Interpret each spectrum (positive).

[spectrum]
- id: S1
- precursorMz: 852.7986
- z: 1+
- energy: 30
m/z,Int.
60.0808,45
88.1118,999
Unknown. RT = 25.3 min

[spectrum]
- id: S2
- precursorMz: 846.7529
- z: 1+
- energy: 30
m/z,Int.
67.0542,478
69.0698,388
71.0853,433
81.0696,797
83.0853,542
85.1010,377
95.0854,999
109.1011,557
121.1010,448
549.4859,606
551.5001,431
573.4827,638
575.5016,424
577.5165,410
Level 3: TG 50:3 | C53H96O6 | [M+NH4]+. RT = 25.2 min.
Peaks: 67.0542 C5H7+ | 69.0698 C5H9+ | 71.0853 C5H11+ | 81.0696 C6H9+ | 83.0853 C6H11+ | 85.1010 C6H13+ | 95.0854 C7H11+ | 109.1011 C8H13+ | 121.1010 C9H13+ | 549.4859 C35H65O4+ | 551.5001 C35H67O4+ | 575.5016 C37H67O4+ | 577.5165 C37H69O4+

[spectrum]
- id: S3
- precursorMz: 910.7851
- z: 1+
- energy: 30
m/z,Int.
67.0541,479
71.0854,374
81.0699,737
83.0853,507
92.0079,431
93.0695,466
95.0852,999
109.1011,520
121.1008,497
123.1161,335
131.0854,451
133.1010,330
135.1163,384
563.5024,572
Tentative composition C58H104NO6+. RT = 25.1 min.
Peaks: 67.0541 C5H7+ | 71.0854 C5H11+ | 81.0699 C6H9+ | 83.0853 C6H11+ | 93.0695 C7H9+ | 95.0852 C7H11+ | 109.1011 C8H13+ | 121.1008 C9H13+ | 123.1161 C9H15+ | 131.0854 C10H11+ | 133.1010 C10H13+ | 135.1163 C10H15+ | 563.5024 C36H67O4+

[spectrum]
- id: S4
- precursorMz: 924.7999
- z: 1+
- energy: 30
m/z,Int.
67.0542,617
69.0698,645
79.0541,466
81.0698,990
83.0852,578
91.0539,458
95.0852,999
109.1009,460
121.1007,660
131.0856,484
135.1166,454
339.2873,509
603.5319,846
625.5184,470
Level 3: TG 56:6 | C59H102O6 | [M+NH4]+. Sum composition; the individual chains are not resolved. RT = 25.3 min.
Peaks: 67.0542 C5H7+ | 69.0698 C5H9+ | 79.0541 C6H7+ | 81.0698 C6H9+ | 83.0852 C6H11+ | 91.0539 C7H7+ | 95.0852 C7H11+ | 109.1009 C8H13+ | 121.1007 C9H13+ | 131.0856 C10H11+ | 135.1166 C10H15+ | 603.5319 C39H71O4+ | 625.5184 C41H69O4+

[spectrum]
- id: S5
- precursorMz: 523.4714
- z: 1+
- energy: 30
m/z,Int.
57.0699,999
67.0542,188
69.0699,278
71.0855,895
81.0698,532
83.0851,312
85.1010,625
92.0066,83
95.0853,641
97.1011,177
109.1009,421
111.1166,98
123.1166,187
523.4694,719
Composition C33H63O4+; not identified further. RT = 25.3 min.
Peaks: 57.0699 C4H9+ | 67.0542 C5H7+ | 69.0699 C5H9+ | 71.0855 C5H11+ | 81.0698 C6H9+ | 83.0851 C6H11+ | 85.1010 C6H13+ | 95.0853 C7H11+ | 97.1011 C7H13+ | 109.1009 C8H13+ | 111.1166 C8H15+ | 123.1166 C9H15+ | 523.4694 C33H63O4+ precursor

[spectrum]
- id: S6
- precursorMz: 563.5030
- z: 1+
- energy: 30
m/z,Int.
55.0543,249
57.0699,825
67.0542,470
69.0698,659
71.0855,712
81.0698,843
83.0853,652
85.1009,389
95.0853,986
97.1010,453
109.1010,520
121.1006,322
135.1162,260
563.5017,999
Composition C36H67O4+; not identified further. RT = 25.2 min.
Peaks: 55.0543 C4H7+ | 57.0699 C4H9+ | 67.0542 C5H7+ | 69.0698 C5H9+ | 71.0855 C5H11+ | 81.0698 C6H9+ | 83.0853 C6H11+ | 85.1009 C6H13+ | 95.0853 C7H11+ | 97.1010 C7H13+ | 109.1010 C8H13+ | 121.1006 C9H13+ | 135.1162 C10H15+ | 563.5017 C36H67O4+ precursor

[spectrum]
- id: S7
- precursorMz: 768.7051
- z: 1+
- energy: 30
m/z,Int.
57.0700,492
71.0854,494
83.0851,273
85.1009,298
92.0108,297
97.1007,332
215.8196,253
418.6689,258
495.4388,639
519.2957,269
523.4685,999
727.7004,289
Lipid: TG 44:0 (C47H90O6, [M+NH4]+). Only the total of carbons and double bonds is known. RT = 25.1 min.
Peaks: 57.0700 C4H9+ | 71.0854 C5H11+ | 83.0851 C6H11+ | 85.1009 C6H13+ | 97.1007 C7H13+ | 495.4388 C31H59O4+

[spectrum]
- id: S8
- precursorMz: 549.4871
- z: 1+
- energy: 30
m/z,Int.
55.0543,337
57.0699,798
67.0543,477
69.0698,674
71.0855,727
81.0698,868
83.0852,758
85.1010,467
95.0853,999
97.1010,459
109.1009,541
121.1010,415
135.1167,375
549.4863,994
Composition C35H65O4+; not identified further. RT = 25.2 min.
Peaks: 55.0543 C4H7+ | 57.0699 C4H9+ | 67.0543 C5H7+ | 69.0698 C5H9+ | 71.0855 C5H11+ | 81.0698 C6H9+ | 83.0852 C6H11+ | 85.1010 C6H13+ | 95.0853 C7H11+ | 97.1010 C7H13+ | 109.1009 C8H13+ | 121.1010 C9H13+ | 135.1167 C10H15+ | 549.4863 C35H65O4+ precursor

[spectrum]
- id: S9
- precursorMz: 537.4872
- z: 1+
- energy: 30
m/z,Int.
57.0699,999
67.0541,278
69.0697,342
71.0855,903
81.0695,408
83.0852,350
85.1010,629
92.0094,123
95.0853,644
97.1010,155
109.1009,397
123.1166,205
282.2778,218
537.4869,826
Tentative composition C34H65O4+. RT = 25.3 min.
Peaks: 57.0699 C4H9+ | 67.0541 C5H7+ | 69.0697 C5H9+ | 71.0855 C5H11+ | 81.0695 C6H9+ | 83.0852 C6H11+ | 85.1010 C6H13+ | 95.0853 C7H11+ | 97.1010 C7H13+ | 109.1009 C8H13+ | 123.1166 C9H15+ | 537.4869 C34H65O4+ precursor

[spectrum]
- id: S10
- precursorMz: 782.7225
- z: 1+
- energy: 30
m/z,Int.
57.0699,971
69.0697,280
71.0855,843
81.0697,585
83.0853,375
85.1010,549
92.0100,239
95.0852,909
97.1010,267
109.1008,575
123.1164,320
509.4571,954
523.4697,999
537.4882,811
Lipid: TG 45:0 (C48H92O6, [M+NH4]+). Sum composition; the individual chains are not resolved. RT = 25.4 min.
Peaks: 57.0699 C4H9+ | 69.0697 C5H9+ | 71.0855 C5H11+ | 81.0697 C6H9+ | 83.0853 C6H11+ | 85.1010 C6H13+ | 95.0852 C7H11+ | 97.1010 C7H13+ | 109.1008 C8H13+ | 123.1164 C9H15+ | 523.4697 C33H63O4+ | 537.4882 C34H65O4+

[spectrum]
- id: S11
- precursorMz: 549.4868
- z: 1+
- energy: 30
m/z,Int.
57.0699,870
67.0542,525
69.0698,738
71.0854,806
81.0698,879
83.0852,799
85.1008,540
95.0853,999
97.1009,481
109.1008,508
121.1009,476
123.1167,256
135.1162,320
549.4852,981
Ion C35H65O4+, likely [M+H-H2O]+ of C35H66O5; structure open. RT = 25.3 min.
Peaks: 57.0699 C4H9+ | 67.0542 C5H7+ | 69.0698 C5H9+ | 71.0854 C5H11+ | 81.0698 C6H9+ | 83.0852 C6H11+ | 85.1008 C6H13+ | 95.0853 C7H11+ | 97.1009 C7H13+ | 109.1008 C8H13+ | 121.1009 C9H13+ | 123.1167 C9H15+ | 135.1162 C10H15+ | 549.4852 C35H65O4+ precursor

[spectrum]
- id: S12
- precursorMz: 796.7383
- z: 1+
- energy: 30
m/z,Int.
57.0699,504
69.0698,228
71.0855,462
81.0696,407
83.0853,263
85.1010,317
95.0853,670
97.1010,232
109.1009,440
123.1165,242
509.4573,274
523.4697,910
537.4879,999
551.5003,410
triacylglycerol; TG 46:0; C49H94O6; [M+NH4]+. RT = 25.3 min.
Peaks: 57.0699 C4H9+ | 69.0698 C5H9+ | 71.0855 C5H11+ | 81.0696 C6H9+ | 83.0853 C6H11+ | 85.1010 C6H13+ | 95.0853 C7H11+ | 97.1010 C7H13+ | 109.1009 C8H13+ | 123.1165 C9H15+ | 523.4697 C33H63O4+ | 537.4879 C34H65O4+ | 551.5003 C35H67O4+

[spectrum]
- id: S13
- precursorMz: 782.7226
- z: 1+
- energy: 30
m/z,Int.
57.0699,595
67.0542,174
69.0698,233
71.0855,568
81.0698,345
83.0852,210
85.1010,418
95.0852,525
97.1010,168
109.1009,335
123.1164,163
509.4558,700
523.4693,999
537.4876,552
Lipid: TG 45:0 (C48H92O6, [M+NH4]+). RT = 25.2 min.
Peaks: 57.0699 C4H9+ | 67.0542 C5H7+ | 69.0698 C5H9+ | 71.0855 C5H11+ | 81.0698 C6H9+ | 83.0852 C6H11+ | 85.1010 C6H13+ | 95.0852 C7H11+ | 97.1010 C7H13+ | 109.1009 C8H13+ | 123.1164 C9H15+ | 509.4558 C32H61O4+ | 523.4693 C33H63O4+ | 537.4876 C34H65O4+

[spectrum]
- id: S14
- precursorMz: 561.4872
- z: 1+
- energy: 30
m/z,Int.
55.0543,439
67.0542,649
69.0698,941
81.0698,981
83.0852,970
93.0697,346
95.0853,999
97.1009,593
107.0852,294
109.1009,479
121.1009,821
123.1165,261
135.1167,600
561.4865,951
Composition C36H65O4+; not identified further. RT = 25.2 min.
Peaks: 55.0543 C4H7+ | 67.0542 C5H7+ | 69.0698 C5H9+ | 81.0698 C6H9+ | 83.0852 C6H11+ | 93.0697 C7H9+ | 95.0853 C7H11+ | 97.1009 C7H13+ | 107.0852 C8H11+ | 109.1009 C8H13+ | 121.1009 C9H13+ | 123.1165 C9H15+ | 135.1167 C10H15+ | 561.4865 C36H65O4+ precursor

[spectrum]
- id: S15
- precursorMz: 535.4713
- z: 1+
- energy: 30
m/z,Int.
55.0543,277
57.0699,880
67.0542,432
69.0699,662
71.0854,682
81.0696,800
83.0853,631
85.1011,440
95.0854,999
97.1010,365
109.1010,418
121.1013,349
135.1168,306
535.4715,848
Composition C34H63O4+; not identified further. RT = 25.1 min.
Peaks: 55.0543 C4H7+ | 57.0699 C4H9+ | 67.0542 C5H7+ | 69.0699 C5H9+ | 71.0854 C5H11+ | 81.0696 C6H9+ | 83.0853 C6H11+ | 85.1011 C6H13+ | 95.0854 C7H11+ | 97.1010 C7H13+ | 109.1010 C8H13+ | 121.1013 C9H13+ | 135.1168 C10H15+ | 535.4715 C34H63O4+ precursor

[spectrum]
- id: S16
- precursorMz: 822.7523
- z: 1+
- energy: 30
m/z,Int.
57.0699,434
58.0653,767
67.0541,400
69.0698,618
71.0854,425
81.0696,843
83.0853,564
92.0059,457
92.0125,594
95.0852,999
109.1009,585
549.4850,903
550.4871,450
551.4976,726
Composition C51H100NO6+; not identified further. RT = 25.2 min.
Peaks: 57.0699 C4H9+ | 67.0541 C5H7+ | 69.0698 C5H9+ | 71.0854 C5H11+ | 81.0696 C6H9+ | 83.0853 C6H11+ | 95.0852 C7H11+ | 109.1009 C8H13+ | 549.4850 C35H65O4+

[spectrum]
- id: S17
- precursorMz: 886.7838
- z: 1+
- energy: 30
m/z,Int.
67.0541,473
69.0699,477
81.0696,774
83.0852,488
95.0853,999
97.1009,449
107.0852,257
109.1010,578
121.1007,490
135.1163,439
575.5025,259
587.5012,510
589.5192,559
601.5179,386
triacylglycerol; TG 53:4; C56H100O6; [M+NH4]+. Only the total of carbons and double bonds is known. RT = 25.3 min.
Peaks: 67.0541 C5H7+ | 69.0699 C5H9+ | 81.0696 C6H9+ | 83.0852 C6H11+ | 95.0853 C7H11+ | 97.1009 C7H13+ | 107.0852 C8H11+ | 109.1010 C8H13+ | 121.1007 C9H13+ | 135.1163 C10H15+ | 575.5025 C37H67O4+ | 587.5012 C38H67O4+ | 589.5192 C38H69O4+ | 601.5179 C39H69O4+

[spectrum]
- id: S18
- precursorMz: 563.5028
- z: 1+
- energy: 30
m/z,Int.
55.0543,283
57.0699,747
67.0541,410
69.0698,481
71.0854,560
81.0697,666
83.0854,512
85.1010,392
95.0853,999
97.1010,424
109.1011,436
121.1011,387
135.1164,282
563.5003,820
Composition C36H67O4+; not identified further. RT = 25.3 min.
Peaks: 55.0543 C4H7+ | 57.0699 C4H9+ | 67.0541 C5H7+ | 69.0698 C5H9+ | 71.0854 C5H11+ | 81.0697 C6H9+ | 83.0854 C6H11+ | 85.1010 C6H13+ | 95.0853 C7H11+ | 97.1010 C7H13+ | 109.1011 C8H13+ | 121.1011 C9H13+ | 135.1164 C10H15+ | 563.5003 C36H67O4+ precursor

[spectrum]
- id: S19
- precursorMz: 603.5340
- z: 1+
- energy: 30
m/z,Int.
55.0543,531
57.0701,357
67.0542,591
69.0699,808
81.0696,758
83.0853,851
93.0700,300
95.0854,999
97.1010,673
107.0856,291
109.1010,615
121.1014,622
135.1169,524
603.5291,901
Unassigned. RT = 25.4 min

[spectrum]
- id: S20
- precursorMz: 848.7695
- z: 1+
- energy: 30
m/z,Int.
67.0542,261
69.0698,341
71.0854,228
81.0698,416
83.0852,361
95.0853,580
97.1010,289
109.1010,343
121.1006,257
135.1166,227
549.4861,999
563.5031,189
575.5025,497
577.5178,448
[M+NH4]+ of TG 50:2, C53H98O6 (rule-based lipid annotation). Sum composition; the individual chains are not resolved. RT = 25.4 min.
Peaks: 67.0542 C5H7+ | 69.0698 C5H9+ | 71.0854 C5H11+ | 81.0698 C6H9+ | 83.0852 C6H11+ | 95.0853 C7H11+ | 97.1010 C7H13+ | 109.1010 C8H13+ | 121.1006 C9H13+ | 135.1166 C10H15+ | 549.4861 C35H65O4+ | 563.5031 C36H67O4+ | 575.5025 C37H67O4+ | 577.5178 C37H69O4+

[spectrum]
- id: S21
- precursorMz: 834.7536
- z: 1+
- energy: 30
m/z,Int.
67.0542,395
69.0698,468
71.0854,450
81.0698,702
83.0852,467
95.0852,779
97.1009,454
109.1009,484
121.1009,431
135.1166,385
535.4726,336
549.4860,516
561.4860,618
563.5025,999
[M+NH4]+ of TG 49:2, C52H96O6 (rule-based lipid annotation). Sum composition; the individual chains are not resolved. RT = 25.3 min.
Peaks: 67.0542 C5H7+ | 69.0698 C5H9+ | 71.0854 C5H11+ | 81.0698 C6H9+ | 83.0852 C6H11+ | 95.0852 C7H11+ | 97.1009 C7H13+ | 109.1009 C8H13+ | 121.1009 C9H13+ | 135.1166 C10H15+ | 535.4726 C34H63O4+ | 549.4860 C35H65O4+ | 561.4860 C36H65O4+ | 563.5025 C36H67O4+

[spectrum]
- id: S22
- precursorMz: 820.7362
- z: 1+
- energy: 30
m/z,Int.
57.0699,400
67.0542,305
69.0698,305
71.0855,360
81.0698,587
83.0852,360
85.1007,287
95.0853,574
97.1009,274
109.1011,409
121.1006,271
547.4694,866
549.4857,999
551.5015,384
Level 3: TG 48:2 | C51H94O6 | [M+NH4]+. Only the total of carbons and double bonds is known. RT = 25.2 min.
Peaks: 57.0699 C4H9+ | 67.0542 C5H7+ | 69.0698 C5H9+ | 71.0855 C5H11+ | 81.0698 C6H9+ | 83.0852 C6H11+ | 85.1007 C6H13+ | 95.0853 C7H11+ | 97.1009 C7H13+ | 109.1011 C8H13+ | 121.1006 C9H13+ | 547.4694 C35H63O4+ | 549.4857 C35H65O4+ | 551.5015 C35H67O4+

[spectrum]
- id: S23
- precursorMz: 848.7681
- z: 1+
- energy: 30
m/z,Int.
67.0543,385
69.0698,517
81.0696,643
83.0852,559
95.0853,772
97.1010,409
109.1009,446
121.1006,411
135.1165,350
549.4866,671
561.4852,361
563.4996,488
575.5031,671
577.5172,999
Lipid: TG 50:2 (C53H98O6, [M+NH4]+). Only the total of carbons and double bonds is known. RT = 25.3 min.
Peaks: 67.0543 C5H7+ | 69.0698 C5H9+ | 81.0696 C6H9+ | 83.0852 C6H11+ | 95.0853 C7H11+ | 97.1010 C7H13+ | 109.1009 C8H13+ | 121.1006 C9H13+ | 135.1165 C10H15+ | 549.4866 C35H65O4+ | 561.4852 C36H65O4+ | 575.5031 C37H67O4+ | 577.5172 C37H69O4+

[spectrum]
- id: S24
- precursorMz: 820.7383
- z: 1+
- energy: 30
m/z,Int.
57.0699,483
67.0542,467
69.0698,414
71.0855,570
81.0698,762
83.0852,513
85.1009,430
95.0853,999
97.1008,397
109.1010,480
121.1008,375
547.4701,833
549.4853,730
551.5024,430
Level 3: TG 48:2 | C51H94O6 | [M+NH4]+. Sum composition; the individual chains are not resolved. RT = 25.1 min.
Peaks: 57.0699 C4H9+ | 67.0542 C5H7+ | 69.0698 C5H9+ | 71.0855 C5H11+ | 81.0698 C6H9+ | 83.0852 C6H11+ | 85.1009 C6H13+ | 95.0853 C7H11+ | 97.1008 C7H13+ | 109.1010 C8H13+ | 121.1008 C9H13+ | 547.4701 C35H63O4+ | 549.4853 C35H65O4+ | 551.5024 C35H67O4+

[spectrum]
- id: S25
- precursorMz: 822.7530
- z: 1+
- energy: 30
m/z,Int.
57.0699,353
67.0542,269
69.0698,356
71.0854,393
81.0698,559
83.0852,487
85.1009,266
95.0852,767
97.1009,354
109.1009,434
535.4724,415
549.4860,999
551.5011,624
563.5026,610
Lipid: TG 48:1 (C51H96O6, [M+NH4]+). RT = 25.3 min.
Peaks: 57.0699 C4H9+ | 67.0542 C5H7+ | 69.0698 C5H9+ | 71.0854 C5H11+ | 81.0698 C6H9+ | 83.0852 C6H11+ | 85.1009 C6H13+ | 95.0852 C7H11+ | 97.1009 C7H13+ | 109.1009 C8H13+ | 535.4724 C34H63O4+ | 549.4860 C35H65O4+ | 551.5011 C35H67O4+ | 563.5026 C36H67O4+

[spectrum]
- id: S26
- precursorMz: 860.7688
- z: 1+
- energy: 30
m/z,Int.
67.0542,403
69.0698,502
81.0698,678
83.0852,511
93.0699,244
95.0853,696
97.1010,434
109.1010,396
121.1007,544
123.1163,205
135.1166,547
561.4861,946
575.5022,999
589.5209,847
Lipid: TG 51:3 (C54H98O6, [M+NH4]+). RT = 25.2 min.
Peaks: 67.0542 C5H7+ | 69.0698 C5H9+ | 81.0698 C6H9+ | 83.0852 C6H11+ | 93.0699 C7H9+ | 95.0853 C7H11+ | 97.1010 C7H13+ | 109.1010 C8H13+ | 121.1007 C9H13+ | 123.1163 C9H15+ | 135.1166 C10H15+ | 561.4861 C36H65O4+ | 575.5022 C37H67O4+

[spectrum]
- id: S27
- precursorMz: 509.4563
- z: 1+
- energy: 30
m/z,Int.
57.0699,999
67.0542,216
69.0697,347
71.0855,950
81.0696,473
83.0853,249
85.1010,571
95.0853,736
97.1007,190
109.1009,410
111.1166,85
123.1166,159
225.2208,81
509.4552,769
Composition C32H61O4+; not identified further. Class: Glycerolipids. RT = 25.2 min.
Peaks: 57.0699 C4H9+ | 67.0542 C5H7+ | 69.0697 C5H9+ | 71.0855 C5H11+ | 81.0696 C6H9+ | 83.0853 C6H11+ | 85.1010 C6H13+ | 95.0853 C7H11+ | 97.1007 C7H13+ | 109.1009 C8H13+ | 111.1166 C8H15+ | 123.1166 C9H15+ | 225.2208 C15H29O+ | 509.4552 C32H61O4+ precursor

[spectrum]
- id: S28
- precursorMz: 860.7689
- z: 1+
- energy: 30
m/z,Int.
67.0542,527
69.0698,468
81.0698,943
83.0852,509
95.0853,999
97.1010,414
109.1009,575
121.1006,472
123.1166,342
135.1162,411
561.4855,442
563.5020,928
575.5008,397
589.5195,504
triacylglycerol; TG 51:3; C54H98O6; [M+NH4]+. RT = 25.3 min.
Peaks: 67.0542 C5H7+ | 69.0698 C5H9+ | 81.0698 C6H9+ | 83.0852 C6H11+ | 95.0853 C7H11+ | 97.1010 C7H13+ | 109.1009 C8H13+ | 121.1006 C9H13+ | 123.1166 C9H15+ | 135.1162 C10H15+ | 561.4855 C36H65O4+ | 563.5020 C36H67O4+ | 575.5008 C37H67O4+ | 589.5195 C38H69O4+

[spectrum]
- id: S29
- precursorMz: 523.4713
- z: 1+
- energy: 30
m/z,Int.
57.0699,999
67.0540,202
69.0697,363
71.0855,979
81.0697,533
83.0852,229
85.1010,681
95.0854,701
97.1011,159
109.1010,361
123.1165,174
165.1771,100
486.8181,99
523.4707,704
Composition C33H63O4+; not identified further. Class: Glycerolipids. RT = 25.1 min.
Peaks: 57.0699 C4H9+ | 67.0540 C5H7+ | 69.0697 C5H9+ | 71.0855 C5H11+ | 81.0697 C6H9+ | 83.0852 C6H11+ | 85.1010 C6H13+ | 95.0854 C7H11+ | 97.1011 C7H13+ | 109.1010 C8H13+ | 123.1165 C9H15+ | 523.4707 C33H63O4+ precursor

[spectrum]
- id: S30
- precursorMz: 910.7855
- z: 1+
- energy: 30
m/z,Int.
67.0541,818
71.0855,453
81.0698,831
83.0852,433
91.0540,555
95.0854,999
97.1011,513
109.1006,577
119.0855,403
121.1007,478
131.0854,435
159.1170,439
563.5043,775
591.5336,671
Composition C58H104NO6+; not identified further. RT = 25.2 min.
Peaks: 67.0541 C5H7+ | 71.0855 C5H11+ | 81.0698 C6H9+ | 83.0852 C6H11+ | 91.0540 C7H7+ | 95.0854 C7H11+ | 97.1011 C7H13+ | 109.1006 C8H13+ | 119.0855 C9H11+ | 121.1007 C9H13+ | 131.0854 C10H11+ | 159.1170 C12H15+ | 563.5043 C39H65NO+• | 591.5336 C38H71O4+

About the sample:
Sample origin: Mus musculus
Mass spectrometer: Thermo Q Exactive Orbitrap
Preparation in this study: Modified Folch extraction (methanol/chloroform/water 5:5:2) with internal standards; UHPLC on Accucore C30 column, Q Exactive Orbitrap, positive mode, full MS 200-2000 m/z with data-dependent MS2.
Run details: strain: 3T3-L1; material: differentiated adipocytes (cultured cells); time: 96 h; treatment: odd-chain fatty acid mix (FA 15:0, FA 17:0); dose: 100 uM; genotype: wild type
Data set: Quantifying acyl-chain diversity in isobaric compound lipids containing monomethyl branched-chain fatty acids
